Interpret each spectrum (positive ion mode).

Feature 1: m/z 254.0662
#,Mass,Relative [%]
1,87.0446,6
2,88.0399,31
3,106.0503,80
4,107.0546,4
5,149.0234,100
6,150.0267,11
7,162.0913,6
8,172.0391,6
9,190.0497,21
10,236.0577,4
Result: Likely formula C11H11NO6 ([M+H]+, ion C11H12NO6+). (p = 0.98). It comes off at 0.6 min.
Ranked candidates for C11H11NO6 [M+H]+: 2-[[(1S)-1-carboxy-2-hydroxyethyl]carbamoyl]benzoic acid, O=C(O)c1ccccc1C(=O)NC(CO)C(=O)O, p=0.44 | 2-[(2S)-2-amino-2-carboxyethoxy]carbonylbenzoic acid, NC(COC(=O)c1ccccc1C(=O)O)C(=O)O, p=0.09 | not listed, p=0.47
Peak formulas, by exact mass: m/z 87.0446 C4H7O2+ | m/z 88.0399 C3H6NO2+ | m/z 106.0503 C3H8NO3+ | m/z 149.0234 C8H5O3+ | m/z 172.0391 C10H6NO2+ | m/z 190.0497 C10H8NO3+

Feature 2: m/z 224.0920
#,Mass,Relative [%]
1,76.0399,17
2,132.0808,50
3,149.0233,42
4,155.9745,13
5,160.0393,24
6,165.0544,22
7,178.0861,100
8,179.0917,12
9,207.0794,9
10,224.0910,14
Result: Likely formula C11H13NO4 ([M+H]+, ion C11H14NO4+). Likely class: Carboxylic acids and derivatives. (p = 0.96). It comes off at 0.7 min.
Ranked candidates for C11H13NO4 [M+H]+: 2-(carboxymethylamino)-3-phenylpropanoic acid, O=C(O)CNC(Cc1ccccc1)C(=O)O, p=0.11 | not listed, p=0.89
Peak formulas, by exact mass: m/z 76.0399 C2H6NO2+ | m/z 132.0808 C9H10N+ | m/z 149.0233 C8H5O3+ | m/z 160.0393 C9H6NO2+ | m/z 165.0544 C9H9O3+ | m/z 178.0861 C10H12NO2+ | m/z 224.0910 precursor

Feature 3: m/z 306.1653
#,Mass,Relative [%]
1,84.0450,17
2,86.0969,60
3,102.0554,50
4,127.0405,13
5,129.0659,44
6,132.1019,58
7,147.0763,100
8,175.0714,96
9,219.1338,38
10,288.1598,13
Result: Likely formula C12H23N3O6 ([M+H]+, ion C12H24N3O6+). (p = 0.97). It comes off at 0.7 min.
Ranked candidates for C12H23N3O6 [M+H]+: Ser-Ser-Leu, CC(C)CC(NC(=O)C(CO)NC(=O)C(N)CO)C(=O)O, p=0.49 | Ser-Ser-Ile, CCC(C)C(NC(=O)C(CO)NC(=O)C(N)CO)C(=O)O, p=0.10 | not listed, p=0.41
Peak formulas, by exact mass: m/z 84.0450 C4H6NO+ | m/z 86.0969 C5H12N+ | m/z 102.0554 C4H8NO2+ | m/z 129.0659 C5H9N2O2+ | m/z 132.1019 C6H14NO2+ | m/z 147.0763 C5H11N2O3+ | m/z 175.0714 C6H11N2O4+ | m/z 219.1338 C9H19N2O4+

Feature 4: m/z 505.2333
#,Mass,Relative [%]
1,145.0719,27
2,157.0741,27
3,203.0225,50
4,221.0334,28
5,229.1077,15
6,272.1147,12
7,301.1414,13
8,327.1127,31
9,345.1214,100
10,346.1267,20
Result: Unknown. It comes off at 1.0 min.

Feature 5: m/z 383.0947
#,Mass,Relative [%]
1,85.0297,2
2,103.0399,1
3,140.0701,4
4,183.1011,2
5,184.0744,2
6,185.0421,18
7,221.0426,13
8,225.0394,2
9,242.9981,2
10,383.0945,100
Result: Likely formula C15H20O10 ([M+Na]+, ion C15H20NaO10+). (p = 0.98). It comes off at 1.0 min.
Ranked candidates for C15H20O10 [M+Na]+: Glucosyringic acid, COc1cc(C(=O)O)cc(OC)c1OC1OC(CO)C(O)C(O)C1O, p=0.06 | Benzoic acid + 1O, 2MeO, O-Hex, COc1cc(C(=O)OC2OC(CO)C(O)C(O)C2O)cc(OC)c1O, p=0.06 | not listed, p=0.88
Peak formulas, by exact mass: m/z 103.0399 C4H7O3+ | m/z 183.1011 C10H15O3+ | m/z 185.0421 C6H10NaO5+ | m/z 221.0426 C9H10NaO5+ | m/z 225.0394 C10H9O6+ | m/z 383.0945 precursor

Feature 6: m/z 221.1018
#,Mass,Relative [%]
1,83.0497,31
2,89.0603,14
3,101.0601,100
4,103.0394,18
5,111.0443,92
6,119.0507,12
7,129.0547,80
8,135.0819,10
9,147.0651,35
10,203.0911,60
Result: Likely formula C9H16O6 ([M+H]+, ion C9H17O6+). (p = 0.96). It comes off at 1.2 min.
Ranked candidates for C9H16O6 [M+H]+: 6-(2,3-dihydroxypropoxy)-6-oxohexanoic acid, O=C(O)CCCCC(=O)OCC(O)CO, p=0.16 | 6-(1,3-dihydroxypropan-2-yloxy)-6-oxohexanoic acid, O=C(O)CCCCC(=O)OC(CO)CO, p=0.04 | not listed, p=0.80
Peak formulas, by exact mass: m/z 83.0497 C5H7O+ | m/z 89.0603 C4H9O2+ | m/z 101.0601 C5H9O2+ | m/z 103.0394 C4H7O3+ | m/z 111.0443 C6H7O2+ | m/z 129.0547 C6H9O3+ | m/z 147.0651 C6H11O4+ | m/z 203.0911 C9H15O5+

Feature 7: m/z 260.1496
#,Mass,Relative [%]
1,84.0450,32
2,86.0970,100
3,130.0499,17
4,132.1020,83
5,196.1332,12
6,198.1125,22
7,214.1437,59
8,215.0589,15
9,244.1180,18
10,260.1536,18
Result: Likely formula C12H21NO5 ([M+H]+, ion C12H22NO5+). (p = 0.92). It comes off at 1.2 min.
Peak formulas, by exact mass: m/z 84.0450 C4H6NO+ | m/z 86.0970 C5H12N+ | m/z 130.0499 C5H8NO3+ | m/z 132.1020 C6H14NO2+ | m/z 196.1332 C11H18NO2+ | m/z 198.1125 C10H16NO3+ | m/z 214.1437 C11H20NO3+ | m/z 244.1180 C11H18NO5+

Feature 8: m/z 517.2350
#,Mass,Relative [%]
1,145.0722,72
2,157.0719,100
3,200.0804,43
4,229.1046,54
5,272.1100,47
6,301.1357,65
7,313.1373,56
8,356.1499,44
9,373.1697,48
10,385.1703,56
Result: Unassigned. It comes off at 1.3 min.

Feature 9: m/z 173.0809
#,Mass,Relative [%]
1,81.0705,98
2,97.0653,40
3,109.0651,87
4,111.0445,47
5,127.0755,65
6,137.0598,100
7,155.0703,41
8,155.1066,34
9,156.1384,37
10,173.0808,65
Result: Composition C8H13O4+; not identified further. (p = 1.00). It comes off at 1.4 min.
Peak formulas, by exact mass: m/z 81.0705 C6H9+ | m/z 97.0653 C6H9O+ | m/z 109.0651 C7H9O+ | m/z 111.0445 C6H7O2+ | m/z 127.0755 C7H11O2+ | m/z 137.0598 C8H9O2+ | m/z 155.0703 C8H11O3+ | m/z 173.0808 precursor

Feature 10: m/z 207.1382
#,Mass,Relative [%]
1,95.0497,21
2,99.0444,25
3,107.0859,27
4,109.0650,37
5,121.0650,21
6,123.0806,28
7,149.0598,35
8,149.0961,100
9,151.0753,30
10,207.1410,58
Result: Unassigned. It comes off at 1.5 min.

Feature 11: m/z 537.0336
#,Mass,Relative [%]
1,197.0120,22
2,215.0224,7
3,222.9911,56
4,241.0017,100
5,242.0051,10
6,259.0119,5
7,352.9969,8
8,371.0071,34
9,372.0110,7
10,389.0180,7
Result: Unknown. It comes off at 1.7 min.

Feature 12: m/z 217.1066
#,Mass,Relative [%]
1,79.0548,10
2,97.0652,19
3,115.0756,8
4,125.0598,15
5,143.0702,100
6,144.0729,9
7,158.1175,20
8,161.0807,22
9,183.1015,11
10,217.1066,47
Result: Ion formula probably C10H17O5+. (p = 0.82). It comes off at 1.8 min.
Peak formulas, by exact mass: m/z 79.0548 C6H7+ | m/z 97.0652 C6H9O+ | m/z 115.0756 C6H11O2+ | m/z 125.0598 C7H9O2+ | m/z 143.0702 C7H11O3+ | m/z 161.0807 C7H13O4+ | m/z 217.1066 precursor

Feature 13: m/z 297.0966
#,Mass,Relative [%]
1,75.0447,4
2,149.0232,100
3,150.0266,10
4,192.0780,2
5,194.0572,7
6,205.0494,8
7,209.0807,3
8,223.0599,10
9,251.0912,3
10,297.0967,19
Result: Composition C14H17O7+; not identified further. Likely class: Benzene and substituted derivatives. (p = 0.99). It comes off at 1.9 min.
Peak formulas, by exact mass: m/z 149.0232 C8H5O3+ | m/z 205.0494 C11H9O4+ | m/z 223.0599 C11H11O5+ | m/z 297.0967 precursor

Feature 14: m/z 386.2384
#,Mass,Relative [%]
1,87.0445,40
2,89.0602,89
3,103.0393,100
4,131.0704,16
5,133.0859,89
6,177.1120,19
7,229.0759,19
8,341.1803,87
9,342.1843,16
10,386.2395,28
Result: Likely formula C16H32O9 ([M+NH4]+, ion C16H36NO9+). (p = 0.95). It comes off at 1.9 min.
Ranked candidates for C16H32O9 [M+NH4]+: CCOC(=O)COCCOCCOCCOCCOCCOCCO, p=0.14 | not listed, p=0.86
Peak formulas, by exact mass: m/z 87.0445 C4H7O2+ | m/z 89.0602 C4H9O2+ | m/z 103.0393 C4H7O3+ | m/z 131.0704 C6H11O3+ | m/z 133.0859 C6H13O3+ | m/z 177.1120 C8H17O4+ | m/z 341.1803 C14H29O9+ | m/z 386.2395 precursor

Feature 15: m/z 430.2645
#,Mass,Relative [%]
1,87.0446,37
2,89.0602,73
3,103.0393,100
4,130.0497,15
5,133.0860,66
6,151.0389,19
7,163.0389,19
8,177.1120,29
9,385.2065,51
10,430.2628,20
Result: Likely formula C18H36O10 ([M+NH4]+, ion C18H40NO10+). (p = 0.91). It comes off at 2.1 min.
Ranked candidates for C18H36O10 [M+NH4]+: CCOC(=O)COCCOCCOCCOCCOCCOCCOCCO, p=0.35 | COC(=O)CCOCCOCCOCCOCCOCCOCCOCCO, p=0.13 | not listed, p=0.52
Peak formulas, by exact mass: m/z 87.0446 C4H7O2+ | m/z 89.0602 C4H9O2+ | m/z 103.0393 C4H7O3+ | m/z 133.0860 C6H13O3+ | m/z 151.0389 C8H7O3+ | m/z 163.0389 C9H7O3+ | m/z 177.1120 C8H17O4+ | m/z 385.2065 C16H33O10+ | m/z 430.2628 precursor

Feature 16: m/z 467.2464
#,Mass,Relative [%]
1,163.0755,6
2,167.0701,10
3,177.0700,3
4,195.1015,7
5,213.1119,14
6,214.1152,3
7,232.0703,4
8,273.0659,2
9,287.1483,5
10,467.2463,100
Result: Likely formula C19H40O11 ([M+Na]+, ion C19H40NaO11+). This ion alone may not settle the call. (p = 0.90). It comes off at 2.1 min.
Peak formulas, by exact mass: m/z 163.0755 C10H11O2+ | m/z 167.0701 C9H11O3+ | m/z 177.0700 C14H9+ | m/z 195.1015 C11H15O3+ | m/z 213.1119 C11H17O4+ | m/z 467.2463 precursor

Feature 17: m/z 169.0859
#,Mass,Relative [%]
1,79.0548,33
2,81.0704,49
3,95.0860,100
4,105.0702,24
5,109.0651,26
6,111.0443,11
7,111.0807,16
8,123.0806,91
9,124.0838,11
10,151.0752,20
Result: Level 3: related to the [M+H]+ ion of Terrein, CCCC1CC(=O)C(=O)C1=O, with +CH2 (+14.0157 Da). Ion C9H13O3+, neutral C9H12O3. Treat the relationship as a lead only. It comes off at 2.1 min.
Peak formulas, by exact mass: m/z 79.0548 C6H7+ | m/z 81.0704 C6H9+ | m/z 95.0860 C7H11+ | m/z 105.0702 C8H9+ | m/z 109.0651 C7H9O+ | m/z 111.0443 C6H7O2+ | m/z 111.0807 C7H11O+ | m/z 123.0806 C8H11O+ | m/z 151.0752 C9H11O2+

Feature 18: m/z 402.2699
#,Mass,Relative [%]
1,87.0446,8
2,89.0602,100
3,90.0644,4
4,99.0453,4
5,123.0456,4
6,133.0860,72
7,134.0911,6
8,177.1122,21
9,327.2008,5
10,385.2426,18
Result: Likely formula C17H36O9 ([M+NH4]+, ion C17H40NO9+). Likely class: Organooxygen compounds. (p = 0.98). It comes off at 2.2 min.
Ranked candidates for C17H36O9 [M+NH4]+: COCCOCCOCCOCCOCCOCCOCCOCCO, p=0.10 | CC(O)COCCOCCOCCOCCOCCOCCOCCO, p=0.04 | OCCCOCCOCCOCCOCCOCCOCCOCCO (in silico), p=0.03 | not listed, p=0.83
Peak formulas, by exact mass: m/z 87.0446 C4H7O2+ | m/z 89.0602 C4H9O2+ | m/z 133.0860 C6H13O3+ | m/z 177.1122 C8H17O4+

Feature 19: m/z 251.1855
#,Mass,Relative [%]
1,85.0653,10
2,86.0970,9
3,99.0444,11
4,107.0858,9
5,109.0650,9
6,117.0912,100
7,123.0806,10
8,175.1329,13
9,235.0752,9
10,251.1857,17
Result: Likely formula C12H26O5 ([M+H]+, ion C12H27O5+). Likely class: Organooxygen compounds. (p = 0.98). It comes off at 2.5 min.
Peak formulas, by exact mass: m/z 85.0653 C5H9O+ | m/z 99.0444 C5H7O2+ | m/z 107.0858 C8H11+ | m/z 109.0650 C7H9O+ | m/z 117.0912 C6H13O2+ | m/z 123.0806 C8H11O+ | m/z 175.1329 C9H19O3+ | m/z 251.1857 precursor

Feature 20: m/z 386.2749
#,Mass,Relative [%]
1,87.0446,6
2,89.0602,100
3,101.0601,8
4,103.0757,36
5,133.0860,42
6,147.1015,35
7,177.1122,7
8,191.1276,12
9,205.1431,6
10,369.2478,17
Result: Likely formula C17H36O8 ([M+NH4]+, ion C17H40NO8+). Likely class: Organooxygen compounds. (p = 0.95). It comes off at 2.5 min.
Peak formulas, by exact mass: m/z 87.0446 C4H7O2+ | m/z 89.0602 C4H9O2+ | m/z 101.0601 C5H9O2+ | m/z 103.0757 C5H11O2+ | m/z 133.0860 C6H13O3+ | m/z 147.1015 C7H15O3+ | m/z 177.1122 C8H17O4+ | m/z 191.1276 C9H19O4+ | m/z 205.1431 C10H21O4+

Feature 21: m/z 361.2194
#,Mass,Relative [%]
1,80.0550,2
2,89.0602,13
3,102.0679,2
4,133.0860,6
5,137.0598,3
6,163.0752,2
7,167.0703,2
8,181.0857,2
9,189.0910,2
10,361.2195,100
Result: Likely formula C16H34O7 ([M+Na]+, ion C16H34NaO7+). This ion alone may not settle the call. (p = 0.91). It comes off at 2.7 min.
Peak formulas, by exact mass: m/z 89.0602 C4H9O2+ | m/z 133.0860 C6H13O3+ | m/z 137.0598 C8H9O2+ | m/z 163.0752 C10H11O2+ | m/z 167.0703 C9H11O3+ | m/z 181.0857 C10H13O3+ | m/z 361.2195 precursor

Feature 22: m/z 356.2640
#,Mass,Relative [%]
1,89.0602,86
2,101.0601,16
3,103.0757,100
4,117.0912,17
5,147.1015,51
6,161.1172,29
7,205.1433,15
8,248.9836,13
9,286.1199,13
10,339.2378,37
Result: Likely formula C16H34O7 ([M+NH4]+, ion C16H38NO7+). (p = 0.91). It comes off at 2.7 min.
Ranked candidates for C16H34O7 [M+NH4]+: OCCCOCCCOCCCOCCCOCCOCCO (in silico), p=0.07 | CC(O)COC(C)COC(C)COC(C)COCCOCCO, p=0.04 | not listed, p=0.89
Peak formulas, by exact mass: m/z 89.0602 C4H9O2+ | m/z 101.0601 C5H9O2+ | m/z 103.0757 C5H11O2+ | m/z 117.0912 C6H13O2+ | m/z 147.1015 C7H15O3+ | m/z 161.1172 C8H17O3+ | m/z 339.2378 C16H35O7+

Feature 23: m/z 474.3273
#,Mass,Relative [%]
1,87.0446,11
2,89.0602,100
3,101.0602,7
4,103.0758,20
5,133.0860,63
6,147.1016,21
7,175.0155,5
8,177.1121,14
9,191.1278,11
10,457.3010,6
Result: Likely formula C21H44O10 ([M+NH4]+, ion C21H48NO10+). Likely class: Organooxygen compounds. (p = 0.95). It comes off at 2.7 min.
Ranked candidates for C21H44O10 [M+NH4]+: CCOCCOCCOCCOCCOCCOCCOCCOCCOCCOC, p=0.12 | not listed, p=0.88
Peak formulas, by exact mass: m/z 87.0446 C4H7O2+ | m/z 89.0602 C4H9O2+ | m/z 101.0602 C5H9O2+ | m/z 103.0758 C5H11O2+ | m/z 133.0860 C6H13O3+ | m/z 147.1016 C7H15O3+ | m/z 177.1121 C8H17O4+ | m/z 191.1278 C9H19O4+ | m/z 457.3010 C21H45O10+

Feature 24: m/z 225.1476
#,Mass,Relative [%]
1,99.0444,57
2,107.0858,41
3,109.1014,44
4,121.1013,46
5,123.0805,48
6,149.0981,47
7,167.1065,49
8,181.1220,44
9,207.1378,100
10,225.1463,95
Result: Unknown. It comes off at 2.8 min.

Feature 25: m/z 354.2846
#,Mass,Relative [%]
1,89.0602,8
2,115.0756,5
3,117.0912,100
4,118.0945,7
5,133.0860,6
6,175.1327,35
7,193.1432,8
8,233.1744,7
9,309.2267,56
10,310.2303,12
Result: Likely formula C17H36O6 ([M+NH4]+, ion C17H40NO6+). (p = 0.93). It comes off at 2.9 min.
Ranked candidates for C17H36O6 [M+NH4]+: CCOCC(C)OCC(C)OCC(C)OCC(C)OCC(C)O, p=0.17 | CCOC(C)COC(C)COC(C)COC(C)COC(C)CO, p=0.05 | not listed, p=0.78
Peak formulas, by exact mass: m/z 89.0602 C4H9O2+ | m/z 115.0756 C6H11O2+ | m/z 117.0912 C6H13O2+ | m/z 133.0860 C6H13O3+ | m/z 175.1327 C9H19O3+ | m/z 193.1432 C9H21O4+

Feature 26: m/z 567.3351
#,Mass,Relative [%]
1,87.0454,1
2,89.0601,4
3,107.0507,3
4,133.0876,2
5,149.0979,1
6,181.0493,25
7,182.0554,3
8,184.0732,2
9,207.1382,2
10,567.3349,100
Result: No annotation. It comes off at 2.9 min.

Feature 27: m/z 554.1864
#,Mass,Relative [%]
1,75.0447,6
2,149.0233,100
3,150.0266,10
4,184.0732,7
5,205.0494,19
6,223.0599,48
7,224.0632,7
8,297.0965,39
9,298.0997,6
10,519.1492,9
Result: Likely formula C25H28O13 ([M+NH4]+, ion C25H32NO13+). Likely class: Carboxylic acids and derivatives. (p = 0.99). It comes off at 3.0 min.
Peak formulas, by exact mass: m/z 75.0447 C3H7O2+ | m/z 149.0233 C8H5O3+ | m/z 205.0494 C11H9O4+ | m/z 223.0599 C11H11O5+ | m/z 519.1492 C25H27O12+

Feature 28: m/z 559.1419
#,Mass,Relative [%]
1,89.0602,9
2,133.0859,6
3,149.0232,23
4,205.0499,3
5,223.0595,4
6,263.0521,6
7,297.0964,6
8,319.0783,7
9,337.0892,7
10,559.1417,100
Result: Likely formula C25H28O13 ([M+Na]+, ion C25H28NaO13+). (p = 0.96). It comes off at 3.0 min.
Ranked candidates for C25H28O13 [M+Na]+: O=C(OCC(O)CO)c1ccccc1C(=O)OCC(O)COC(=O)c1ccccc1C(=O)OCC(O)CO (in silico), p=0.11 | not listed, p=0.89
Peak formulas, by exact mass: m/z 89.0602 C4H9O2+ | m/z 133.0859 C6H13O3+ | m/z 149.0232 C8H5O3+ | m/z 205.0499 C11H9O4+ | m/z 337.0892 C14H18NaO8+ | m/z 559.1417 precursor

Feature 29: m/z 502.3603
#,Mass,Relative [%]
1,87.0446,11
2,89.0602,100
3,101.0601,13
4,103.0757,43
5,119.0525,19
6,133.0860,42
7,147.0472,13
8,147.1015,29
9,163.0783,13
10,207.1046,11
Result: Likely formula C23H48O10 ([M+NH4]+, ion C23H52NO10+). Likely class: Organooxygen compounds. (p = 0.93). It comes off at 3.1 min.
Peak formulas, by exact mass: m/z 87.0446 C4H7O2+ | m/z 89.0602 C4H9O2+ | m/z 101.0601 C5H9O2+ | m/z 103.0757 C5H11O2+ | m/z 133.0860 C6H13O3+ | m/z 147.1015 C7H15O3+

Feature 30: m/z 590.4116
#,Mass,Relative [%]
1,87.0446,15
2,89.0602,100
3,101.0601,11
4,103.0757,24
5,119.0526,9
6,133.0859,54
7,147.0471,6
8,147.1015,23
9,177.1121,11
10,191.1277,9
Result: Likely formula C27H56O12 ([M+NH4]+, ion C27H60NO12+). Likely class: Organooxygen compounds. (p = 0.94). It comes off at 3.2 min.
Peak formulas, by exact mass: m/z 87.0446 C4H7O2+ | m/z 89.0602 C4H9O2+ | m/z 101.0601 C5H9O2+ | m/z 103.0757 C5H11O2+ | m/z 133.0859 C6H13O3+ | m/z 147.1015 C7H15O3+ | m/z 177.1121 C8H17O4+ | m/z 191.1277 C9H19O4+

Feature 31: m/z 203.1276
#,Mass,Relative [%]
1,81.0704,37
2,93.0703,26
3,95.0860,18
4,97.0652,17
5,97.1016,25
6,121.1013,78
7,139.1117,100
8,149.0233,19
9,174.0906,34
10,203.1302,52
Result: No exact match. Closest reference: 10-Methoxy-10-oxodecanoic acid, COC(=O)CCCCCCCCC(=O)O ([M+H]+ 217.1434), shifted by -14.0157 (-CH2). So [M+H]+ of C10H18O4. The link is tentative. It comes off at 3.2 min.
Peak formulas, by exact mass: m/z 81.0704 C6H9+ | m/z 93.0703 C7H9+ | m/z 95.0860 C7H11+ | m/z 97.0652 C6H9O+ | m/z 97.1016 C7H13+ | m/z 121.1013 C9H13+ | m/z 139.1117 C9H15O+ | m/z 203.1302 precursor

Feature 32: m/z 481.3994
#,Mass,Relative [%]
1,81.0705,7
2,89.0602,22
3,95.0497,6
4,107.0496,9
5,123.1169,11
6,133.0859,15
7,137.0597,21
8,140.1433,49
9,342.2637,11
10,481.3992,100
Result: Likely formula C28H52N2O4 ([M+H]+, ion C28H53N2O4+). (p = 0.95). It comes off at 3.3 min.
Ranked candidates for C28H52N2O4 [M+H]+: Bis(2,2,6,6-tetramethyl-4-piperidyl)sebacate, CC1(C)CC(OC(=O)CCCCCCCCC(=O)OC2CC(C)(C)NC(C)(C)C2)CC(C)(C)N1, p=0.16 | CC1(C)CC(OC(=O)C(CCCCCCCC(=O)O)C2CC(C)(C)NC(C)(C)C2)CC(C)(C)N1, p=0.04 | bis(2,2,4,6-tetramethylpiperidin-4-yl) decanedioate, CC1CC(C)(OC(=O)CCCCCCCCC(=O)OC2(C)CC(C)NC(C)(C)C2)CC(C)(C)N1, p=0.03 | bis(2,2,6,6-tetramethylpiperidin-3-yl) decanedioate, CC1(C)CCC(OC(=O)CCCCCCCCC(=O)OC2CCC(C)(C)NC2(C)C)C(C)(C)N1, p=0.03 | not listed, p=0.74
Peak formulas, by exact mass: m/z 81.0705 C6H9+ | m/z 95.0497 C6H7O+ | m/z 107.0496 C7H7O+ | m/z 123.1169 C9H15+ | m/z 137.0597 C8H9O2+ | m/z 140.1433 C9H18N+ | m/z 342.2637 C19H36NO4+ | m/z 481.3992 precursor

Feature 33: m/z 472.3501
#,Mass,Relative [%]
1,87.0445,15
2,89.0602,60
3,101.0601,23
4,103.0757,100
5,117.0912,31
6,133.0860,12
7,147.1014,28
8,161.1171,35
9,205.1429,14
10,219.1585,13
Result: Likely formula C22H46O9 ([M+NH4]+, ion C22H50NO9+). (p = 0.96). It comes off at 3.3 min.
Ranked candidates for C22H46O9 [M+NH4]+: OCCCOCCCOCCCOCCCOCCCOCCCOCCOCCO (in silico), p=0.09 | CC(CO)OCC(C)OCC(C)OCC(C)OCC(C)OCC(C)OCCOCCO (in silico), p=0.03 | not listed, p=0.88
Peak formulas, by exact mass: m/z 87.0445 C4H7O2+ | m/z 89.0602 C4H9O2+ | m/z 101.0601 C5H9O2+ | m/z 103.0757 C5H11O2+ | m/z 117.0912 C6H13O2+ | m/z 133.0860 C6H13O3+ | m/z 147.1014 C7H15O3+ | m/z 161.1171 C8H17O3+ | m/z 205.1429 C10H21O4+

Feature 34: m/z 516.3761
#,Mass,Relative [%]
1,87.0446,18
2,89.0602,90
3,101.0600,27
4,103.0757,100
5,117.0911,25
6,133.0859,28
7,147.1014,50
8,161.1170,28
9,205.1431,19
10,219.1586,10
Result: Likely formula C24H50O10 ([M+NH4]+, ion C24H54NO10+). Likely class: Organooxygen compounds. (p = 0.97). It comes off at 3.4 min.
Peak formulas, by exact mass: m/z 87.0446 C4H7O2+ | m/z 89.0602 C4H9O2+ | m/z 101.0600 C5H9O2+ | m/z 103.0757 C5H11O2+ | m/z 117.0911 C6H13O2+ | m/z 133.0859 C6H13O3+ | m/z 147.1014 C7H15O3+ | m/z 161.1170 C8H17O3+ | m/z 205.1431 C10H21O4+ | m/z 219.1586 C11H23O4+

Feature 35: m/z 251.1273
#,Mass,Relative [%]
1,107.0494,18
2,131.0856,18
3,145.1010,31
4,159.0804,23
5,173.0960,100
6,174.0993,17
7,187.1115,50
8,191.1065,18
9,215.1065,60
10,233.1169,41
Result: Composition C14H19O4+; not identified further. (p = 1.00). It comes off at 3.4 min.
Peak formulas, by exact mass: m/z 107.0494 C7H7O+ | m/z 131.0856 C10H11+ | m/z 145.1010 C11H13+ | m/z 159.0804 C11H11O+ | m/z 173.0960 C12H13O+ | m/z 187.1115 C13H15O+ | m/z 191.1065 C12H15O2+ | m/z 215.1065 C14H15O2+ | m/z 233.1169 C14H17O3+

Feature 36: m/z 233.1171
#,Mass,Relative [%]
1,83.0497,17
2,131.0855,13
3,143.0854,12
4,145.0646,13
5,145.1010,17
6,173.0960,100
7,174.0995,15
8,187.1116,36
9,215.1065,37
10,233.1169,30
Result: Composition C14H17O3+; not identified further. (p = 1.00) Possibly an in-source product of scan 35. It comes off at 3.4 min.
Peak formulas, by exact mass: m/z 83.0497 C5H7O+ | m/z 131.0855 C10H11+ | m/z 143.0854 C11H11+ | m/z 145.0646 C10H9O+ | m/z 145.1010 C11H13+ | m/z 173.0960 C12H13O+ | m/z 187.1116 C13H15O+ | m/z 215.1065 C14H15O2+ | m/z 233.1169 precursor

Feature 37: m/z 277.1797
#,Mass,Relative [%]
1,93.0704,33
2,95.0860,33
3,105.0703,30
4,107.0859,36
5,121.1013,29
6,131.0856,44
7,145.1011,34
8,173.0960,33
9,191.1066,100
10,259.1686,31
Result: Composition C17H25O3+; not identified further. (p = 0.99). It comes off at 3.4 min.
Peak formulas, by exact mass: m/z 93.0704 C7H9+ | m/z 95.0860 C7H11+ | m/z 105.0703 C8H9+ | m/z 107.0859 C8H11+ | m/z 121.1013 C9H13+ | m/z 131.0856 C10H11+ | m/z 145.1011 C11H13+ | m/z 173.0960 C12H13O+ | m/z 191.1066 C12H15O2+

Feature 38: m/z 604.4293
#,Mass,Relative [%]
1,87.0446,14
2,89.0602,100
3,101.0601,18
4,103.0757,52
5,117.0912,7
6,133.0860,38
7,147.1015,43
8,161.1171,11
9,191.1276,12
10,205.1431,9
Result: Likely formula C28H58O12 ([M+NH4]+, ion C28H62NO12+). (p = 0.93). It comes off at 3.5 min.
Peak formulas, by exact mass: m/z 87.0446 C4H7O2+ | m/z 89.0602 C4H9O2+ | m/z 101.0601 C5H9O2+ | m/z 103.0757 C5H11O2+ | m/z 117.0912 C6H13O2+ | m/z 133.0860 C6H13O3+ | m/z 147.1015 C7H15O3+ | m/z 161.1171 C8H17O3+ | m/z 191.1276 C9H19O4+ | m/z 205.1431 C10H21O4+

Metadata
Source given for the study: environmental samples
Mass spectrometer: Q-Exactive
Preparation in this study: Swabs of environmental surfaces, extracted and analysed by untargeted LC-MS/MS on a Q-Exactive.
Setting: human habitat
Material: environmental swab
Dataset: MS Human Habitat Group 2
